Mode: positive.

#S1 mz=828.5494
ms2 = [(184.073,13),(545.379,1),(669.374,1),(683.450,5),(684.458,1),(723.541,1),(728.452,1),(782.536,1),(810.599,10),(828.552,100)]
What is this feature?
Fragments are those of a phosphatidylcholine. Mass fits PC 40:9, C48H78NO8P, as [M+H]+. Sum composition; the individual chains are not resolved. Eluted at 320 s.
Annotated peaks: m/z 828.552 precursor; m/z 684.458 C37H67NO8P+; m/z 184.073 C5H15NO4P+

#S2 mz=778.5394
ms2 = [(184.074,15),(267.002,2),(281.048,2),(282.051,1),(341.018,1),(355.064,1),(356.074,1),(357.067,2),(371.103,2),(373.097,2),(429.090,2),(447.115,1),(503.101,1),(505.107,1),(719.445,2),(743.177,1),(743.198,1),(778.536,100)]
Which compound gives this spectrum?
phosphatidylcholine; PC 36:6; C44H76NO8P; [M+H]+. Eluted at 328 s.
Annotated peaks: m/z 778.536 precursor; m/z 371.103 C20H20O5P+; m/z 184.074 C5H15NO4P+

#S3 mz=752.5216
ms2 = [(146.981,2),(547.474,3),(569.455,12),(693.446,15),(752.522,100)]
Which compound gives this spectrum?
C40H76NNaO8P+; most likely C40H76NO8P as [M+Na]+. No structure assigned. Class: Glycerophospholipids. Confidence 0.98. Eluted at 334 s.
Annotated peaks: m/z 752.522 precursor; m/z 693.446 C37H67NaO8P+; m/z 146.981 C2H5NaO4P+

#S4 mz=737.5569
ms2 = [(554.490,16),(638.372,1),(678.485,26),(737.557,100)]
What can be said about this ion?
C40H79N2NaO6P+; most likely C40H79N2O6P as [M+Na]+. No structure assigned. Confidence 0.99. Eluted at 339 s.
Annotated peaks: m/z 737.557 precursor; m/z 678.485 C37H70NNaO6P+; m/z 554.490 C35H65NNaO2+

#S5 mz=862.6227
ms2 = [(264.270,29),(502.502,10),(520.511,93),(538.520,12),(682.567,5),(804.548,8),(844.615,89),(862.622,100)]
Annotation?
[M+H]+ of Hex2Cer 18:1;O2/16:0, C46H87NO13; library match, given at the level the spectrum supports. Eluted at 353 s.
Annotated peaks: m/z 862.622 precursor; m/z 804.548 C42H78NO13+; m/z 682.567 C40H76NO7+; m/z 538.520 C34H68NO3+; m/z 520.511 C34H66NO2+; m/z 264.270 C18H34N+

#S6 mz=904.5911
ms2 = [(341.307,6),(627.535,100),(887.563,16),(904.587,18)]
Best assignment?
C47H87NO13P+; most likely C47H83O13P as [M+NH4]+. No structure assigned. Class: Glycerophospholipids. Confidence 0.99. Eluted at 356 s.
Annotated peaks: m/z 904.587 precursor; m/z 887.563 C47H84O13P+; m/z 627.535 C41H71O4+; m/z 341.307 C21H41O3+

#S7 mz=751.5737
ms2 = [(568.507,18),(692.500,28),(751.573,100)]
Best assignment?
Lipid SM 36:2;O2 (C41H81N2O6P, [M+Na]+); chains and positions are not fixed. Confidence 0.96. Eluted at 360 s.
Annotated peaks: m/z 751.573 precursor; m/z 692.500 C38H72NNaO6P+

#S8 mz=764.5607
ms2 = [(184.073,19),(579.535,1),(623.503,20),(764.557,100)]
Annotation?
ether phosphatidylcholine; PC O-36:6; C44H78NO7P; [M+H]+. Eluted at 367 s.
Annotated peaks: m/z 764.557 precursor; m/z 579.535 C37H71O4+; m/z 184.073 C5H15NO4P+

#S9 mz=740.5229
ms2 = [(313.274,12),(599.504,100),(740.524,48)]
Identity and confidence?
Ion formula C41H75NO8P+; adduct and structure open. Confidence 1.00. Eluted at 379 s.
Annotated peaks: m/z 740.524 precursor; m/z 599.504 C39H67O4+; m/z 313.274 C19H37O3+

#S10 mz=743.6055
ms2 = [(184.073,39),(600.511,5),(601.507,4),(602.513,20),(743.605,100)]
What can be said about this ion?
Fragments are those of a sphingomyelin. Mass fits SM 37:2;O2, C42H83N2O6P, as [M+H]+. Only the total of carbons and double bonds is known. Eluted at 379 s.
Annotated peaks: m/z 743.605 precursor; m/z 601.507 C34H70N2O4P+; m/z 600.511 C35H71NO4P+; m/z 184.073 C5H15NO4P+

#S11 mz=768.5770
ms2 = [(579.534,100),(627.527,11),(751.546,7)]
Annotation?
phosphatidylglycerol (or its isomer BMP); PG 34:0; C40H79O10P; [M+NH4]+. Only the total of carbons and double bonds is known. Eluted at 382 s.
Annotated peaks: m/z 751.546 C40H80O10P+; m/z 579.534 C37H71O4+

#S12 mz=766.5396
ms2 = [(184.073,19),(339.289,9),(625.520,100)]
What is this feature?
Ion formula C43H77NO8P+; adduct and structure open. Class: Glycerophospholipids. Confidence 1.00. Eluted at 385 s.
Annotated peaks: m/z 625.520 C41H69O4+; m/z 339.289 C21H39O3+; m/z 184.073 C5H15NO4P+

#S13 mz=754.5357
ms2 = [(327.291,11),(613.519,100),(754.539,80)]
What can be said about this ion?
Lipid: PE 37:4 (C42H76NO8P, [M+H]+). Only the total of carbons and double bonds is known. Eluted at 395 s.
Annotated peaks: m/z 754.539 precursor; m/z 613.519 C40H69O4+; m/z 327.291 C20H39O3+

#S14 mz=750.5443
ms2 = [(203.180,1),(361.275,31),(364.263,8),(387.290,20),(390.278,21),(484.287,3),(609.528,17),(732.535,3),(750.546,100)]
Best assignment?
C43H77NO7P+; most likely C43H76NO7P as [M+H]+. No structure assigned. Class: Glycerophospholipids. Confidence 0.99. Eluted at 402 s.
Annotated peaks: m/z 750.546 precursor; m/z 732.535 C43H75NO6P+; m/z 609.528 C41H69O3+; m/z 387.290 C25H39O3+; m/z 361.275 C23H37O3+; m/z 203.180 C15H23+

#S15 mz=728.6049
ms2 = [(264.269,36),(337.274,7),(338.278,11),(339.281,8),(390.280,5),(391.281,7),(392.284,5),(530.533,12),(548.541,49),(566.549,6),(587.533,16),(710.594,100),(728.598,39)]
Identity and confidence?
Level 3: HexCer 18:1;O2/18:0 | C42H81NO8 | [M+H]+. Double-bond positions are not determined. Eluted at 405 s.
Annotated peaks: m/z 728.598 precursor; m/z 710.594 C42H80NO7+; m/z 566.549 C36H72NO3+; m/z 548.541 C36H70NO2+; m/z 530.533 C36H68NO+; m/z 390.280 C27H36NO+; m/z 337.274 C21H37O3+; m/z 264.269 C18H34N+

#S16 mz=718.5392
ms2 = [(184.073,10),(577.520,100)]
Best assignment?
Ion formula C39H77NO8P+; adduct and structure open. Confidence 0.99. Eluted at 407 s.
Annotated peaks: m/z 577.520 C37H69O4+; m/z 184.073 C5H15NO4P+

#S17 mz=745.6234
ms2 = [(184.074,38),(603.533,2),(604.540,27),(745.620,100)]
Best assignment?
sphingomyelin; SM 37:1;O2; C42H85N2O6P; [M+H]+. Only the total of carbons and double bonds is known. Eluted at 410 s.
Annotated peaks: m/z 745.620 precursor; m/z 184.074 C5H15NO4P+

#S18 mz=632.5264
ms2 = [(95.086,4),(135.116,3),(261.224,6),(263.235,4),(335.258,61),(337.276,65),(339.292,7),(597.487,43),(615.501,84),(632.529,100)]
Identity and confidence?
C39H70NO5+; most likely C39H66O5 as [M+NH4]+. No structure assigned. Class: Glycerolipids. Confidence 0.99. Eluted at 412 s.
Annotated peaks: m/z 632.529 precursor; m/z 615.501 C39H67O5+; m/z 597.487 C39H65O4+; m/z 337.276 C21H37O3+; m/z 335.258 C21H35O3+; m/z 95.086 C7H11+

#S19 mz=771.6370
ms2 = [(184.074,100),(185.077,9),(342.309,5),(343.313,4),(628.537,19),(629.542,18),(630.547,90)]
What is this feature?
Level 3: SM 39:2;O2 | C44H87N2O6P | [M+H]+. Sum composition; the individual chains are not resolved. Eluted at 412 s.
Annotated peaks: m/z 184.074 C5H15NO4P+

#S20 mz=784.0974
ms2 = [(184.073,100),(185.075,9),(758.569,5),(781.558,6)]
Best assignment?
No annotation. Eluted at 413 s.

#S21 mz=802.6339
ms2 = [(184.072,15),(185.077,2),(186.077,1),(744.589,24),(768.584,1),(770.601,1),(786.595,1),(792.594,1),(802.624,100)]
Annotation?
[M+H]+ of PC 37:1, C45H88NO8P (rule-based lipid annotation). Sum composition; the individual chains are not resolved. Eluted at 421 s.
Annotated peaks: m/z 744.589 C42H83NO7P+; m/z 184.072 C9H12O4+•

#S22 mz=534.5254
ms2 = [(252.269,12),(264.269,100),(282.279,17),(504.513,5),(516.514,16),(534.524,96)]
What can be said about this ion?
Ion formula C35H68NO2+; adduct and structure open. Class: Sphingolipids. Confidence 1.00. Eluted at 425 s.
Annotated peaks: m/z 534.524 precursor; m/z 516.514 C35H66NO+; m/z 504.513 C34H66NO+; m/z 282.279 C18H36NO+; m/z 264.269 C18H34N+; m/z 252.269 C17H34N+

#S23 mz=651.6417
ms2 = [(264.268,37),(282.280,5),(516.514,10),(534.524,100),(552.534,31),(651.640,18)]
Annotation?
Lipid Cer 41:2;O2 (C41H79NO3, [M+NH4]+); chains and positions are not fixed. Confidence 0.91. Eluted at 425 s.
Annotated peaks: m/z 651.640 precursor; m/z 552.534 C35H70NO3+; m/z 534.524 C35H68NO2+; m/z 282.280 C18H36NO+; m/z 264.268 C18H34N+

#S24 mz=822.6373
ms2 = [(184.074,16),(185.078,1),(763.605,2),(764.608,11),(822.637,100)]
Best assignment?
ether phosphatidylcholine; PC O-40:5; C48H88NO7P; [M+H]+. Only the total of carbons and double bonds is known. Eluted at 429 s.
Annotated peaks: m/z 822.637 precursor; m/z 764.608 C46H85O6P+•; m/z 763.605 C46H84O6P+; m/z 184.074 C5H15NO4P+

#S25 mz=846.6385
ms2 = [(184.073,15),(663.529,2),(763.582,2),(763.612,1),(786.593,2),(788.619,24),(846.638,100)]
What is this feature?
ether phosphatidylcholine; PC O-42:7; C50H88NO7P; [M+H]+. Eluted at 429 s.
Annotated peaks: m/z 846.638 precursor; m/z 763.582 C49H80O4P+; m/z 184.073 C5H15NO4P+

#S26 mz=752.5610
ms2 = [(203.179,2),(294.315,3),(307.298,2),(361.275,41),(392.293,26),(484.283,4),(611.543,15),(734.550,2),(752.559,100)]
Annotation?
Lipid PE O-38:5 (C43H78NO7P, [M+H]+); chains and positions are not fixed. Confidence 0.99. Eluted at 436 s.
Annotated peaks: m/z 752.559 precursor; m/z 734.550 C43H77NO6P+; m/z 611.543 C41H71O3+; m/z 484.283 C25H43NO6P+; m/z 392.293 C20H43NO4P+; m/z 361.275 C23H37O3+; m/z 294.315 C20H40N+; m/z 203.179 C15H23+

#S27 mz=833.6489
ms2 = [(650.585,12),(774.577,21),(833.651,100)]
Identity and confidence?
Lipid SM 42:3;O2 (C47H91N2O6P, [M+Na]+); chains and positions are not fixed. Confidence 1.00. Eluted at 440 s.
Annotated peaks: m/z 833.651 precursor; m/z 774.577 C44H82NNaO6P+

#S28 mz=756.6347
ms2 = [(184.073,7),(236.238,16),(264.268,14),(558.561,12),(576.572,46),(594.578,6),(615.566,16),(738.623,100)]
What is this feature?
C44H86NO8+; most likely C44H85NO8 as [M+H]+. No structure assigned. Class: Sphingolipids. Confidence 0.99. Eluted at 441 s.
Annotated peaks: m/z 738.623 C44H84NO7+; m/z 576.572 C38H74NO2+; m/z 558.561 C38H72NO+; m/z 264.268 C18H34N+; m/z 236.238 C16H30N+

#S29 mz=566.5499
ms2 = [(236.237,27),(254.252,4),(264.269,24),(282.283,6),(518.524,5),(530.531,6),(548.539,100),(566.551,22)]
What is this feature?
Ion formula C36H72NO3+; adduct and structure open. Class: Sphingolipids. Confidence 1.00. Eluted at 445 s.
Annotated peaks: m/z 566.551 precursor; m/z 548.539 C36H70NO2+; m/z 530.531 C36H68NO+; m/z 264.269 C18H34N+; m/z 236.237 C16H30N+

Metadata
Organism or sample type: Homo sapiens
Treatment: rest
Method: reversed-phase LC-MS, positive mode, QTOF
Clinical group: scleroderma, high risk, normal pulmonary pressures
Material: plasma
Data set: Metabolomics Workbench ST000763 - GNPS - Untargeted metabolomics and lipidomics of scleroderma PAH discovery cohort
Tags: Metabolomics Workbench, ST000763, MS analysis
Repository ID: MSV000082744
